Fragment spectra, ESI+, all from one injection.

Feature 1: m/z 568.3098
127.0867 297 C6H11N2O+
155.0817 402 C7H11N2O2+
183.1494 315 C10H19N2O+
189.1236 94 C8H17N2O3+
208.1084 91 C10H14N3O2+
211.1444 362 C11H19N2O2+
212.1033 89 C9H14N3O3+
226.1189 165 C10H16N3O3+
240.1709 130 C12H22N3O2+
255.1455 94 C11H19N4O3+
268.1659 366 C13H22N3O3+
283.1404 218 C12H19N4O4+
286.1765 999 C13H24N3O4+
287.1801 86
343.1981 470 C15H27N4O5+
351.2032 157 C17H27N4O4+
380.1934 148 C17H26N5O5+ loss of C8H16N2O3
465.2826 356 C22H37N6O5+ loss of C3H5NO3
493.2776 548 C23H37N6O6+ loss of C2H5NO2
494.2809 87
511.2879 83 C23H39N6O7+ loss of C2H3NO
568.3097 594 precursor
What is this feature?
Ion C25H42N7O8+, likely [M+H]+ of C25H41N7O8; structure open. Likely class: Polypeptides. (p = 0.97). Observed at 1.9 min.

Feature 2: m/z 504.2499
110.0714 170 C5H8N3+
116.0707 182 C5H10NO2+
129.1024 297
141.1024 999 C7H13N2O+
150.0586 347 C5H12NO2S+
159.1131 713 C7H15N2O2+
167.0819 201 C8H11N2O2+
169.0974 997 C8H13N2O2+
185.0924 304 C8H13N2O3+
187.1080 600 C8H15N2O3+
238.1190 928 C11H16N3O3+
249.1271 289
256.1295 989 C11H18N3O4+
266.1503 372 C13H20N3O3+
284.1607 383 C13H22N3O4+
309.1926 573 C15H25N4O3+ loss of C6H13NO4S
319.1768 151 C16H23N4O3+ loss of C5H15NO4S
327.2031 718 C15H27N4O4+ loss of C6H11NO3S
337.1876 764 C16H25N4O4+ loss of C5H13NO3S
355.1981 486 C16H27N4O5+ loss of C5H11NO2S
433.2122 536 C18H33N4O6S+ loss of C3H5NO
504.2481 420 precursor
What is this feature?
Ion C21H38N5O7S+, likely [M+H]+ of C21H37N5O7S; structure open. Likely class: Polypeptides. (p = 0.98). Observed at 2.0 min.
Candidates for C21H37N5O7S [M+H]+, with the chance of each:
  CSCCC(NC(=O)C(NC(=O)C(CO)NC(=O)C1CCCN1C(=O)C(C)N)C(C)C)C(=O)O (in silico), p=0.10
  not listed, p=0.90

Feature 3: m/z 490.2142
110.0715 70 C5H8N3+
129.1025 168
132.1020 104 C6H14NO2+
181.0608 127 C8H9N2O3+
187.1080 90 C8H15N2O3+
199.0714 132 C8H11N2O4+
200.1395 193 C9H18N3O2+
201.1235 78 C9H17N2O3+
211.1083 72 C10H15N2O3+
212.0921 201 C10H14NO4+
217.0823 531 C8H13N2O5+
228.1347 131 C10H18N3O3+
229.1187 551 C10H17N2O4+
238.0938 96 C9H12N5O3+
243.1342 96 C11H19N2O4+
245.0772 999 C9H13N2O6+
246.1454 484 C10H20N3O4+
322.1876 98
341.1100 92 C13H17N4O7+ loss of C6H15NO3
342.0943 138 C13H16N3O8+ loss of C6H16N2O2
359.1201 202 C13H19N4O8+ loss of C6H13NO2
360.1041 744 C13H18N3O9+ loss of C6H14N2O
What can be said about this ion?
Ion C19H32N5O10+, likely [M+H]+ of C19H31N5O10; structure open. Likely class: Polypeptides. (p = 0.93). Observed at 1.2 min.

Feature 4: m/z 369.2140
110.0714 152 C5H8N3+
116.0708 248 C5H10NO2+
120.0810 86
129.1024 100
130.0862 42 C6H12NO2+
155.0817 184 C7H11N2O2+
156.0770 169 C6H10N3O2+
159.0766 52 C6H11N2O3+
167.0819 175 C8H11N2O2+
167.1545 238 C10H19N2+
169.1338 226 C9H17N2O+
173.0924 380 C7H13N2O3+ loss of C10H16N2O2
195.1495 228 C11H19N2O+ loss of C6H10N2O4
197.1288 265 C10H17N2O2+ loss of C7H12N2O3
223.1445 345 C12H19N2O2+ loss of C5H10N2O3
252.1709 61 C13H22N3O2+ loss of C4H7NO3
254.1499 78 C12H20N3O3+ loss of C5H9NO2
270.1453 999 C12H20N3O4+ loss of C5H9NO
272.1609 154 C12H22N3O4+ loss of C5H7NO
298.0898 56
300.0645 66
369.2136 581 precursor
Best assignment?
Ion C17H29N4O5+, likely [M+H]+ of C17H28N4O5; structure open. (p = 0.98). Observed at 1.0 min.

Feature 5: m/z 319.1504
102.0551 97 C4H8NO2+
110.0715 22
116.0707 22 C5H10NO2+
129.1022 29
130.0500 220 C5H8NO3+ loss of C8H15NO4
144.1021 999 C7H14NO2+ loss of C6H9NO5
145.1054 43
148.0606 844 C5H10NO4+ loss of C8H13NO3
149.0638 26
158.0967 112
159.1000 33
172.0970 145
176.0706 26
Which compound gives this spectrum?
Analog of Leu-Glu (CC(C)CC(N)C(=O)NC(CCC(=O)O)C(=O)O); mass difference +58.0055, +C2H2O2. So [M+H]+ of C13H22N2O7. The formula is firmer than the structure. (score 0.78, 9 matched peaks). Observed at 1.4 min.

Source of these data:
Organism or sample type: Variovorax sp. PDC80
Instrument: Q Exactive
Preparation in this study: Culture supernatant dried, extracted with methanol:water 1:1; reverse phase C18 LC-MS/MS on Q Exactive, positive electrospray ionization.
Sample metadata: extract: methanol-water (1:1); material: culture supernatant; medium: R2A; method: C18 reverse phase, positive mode, Q Exactive; strain: Variovorax sp. PDC80
Title: Populus trees 153 microbial isolates
Tags: Populus tree, Plant-microbiome
Accession: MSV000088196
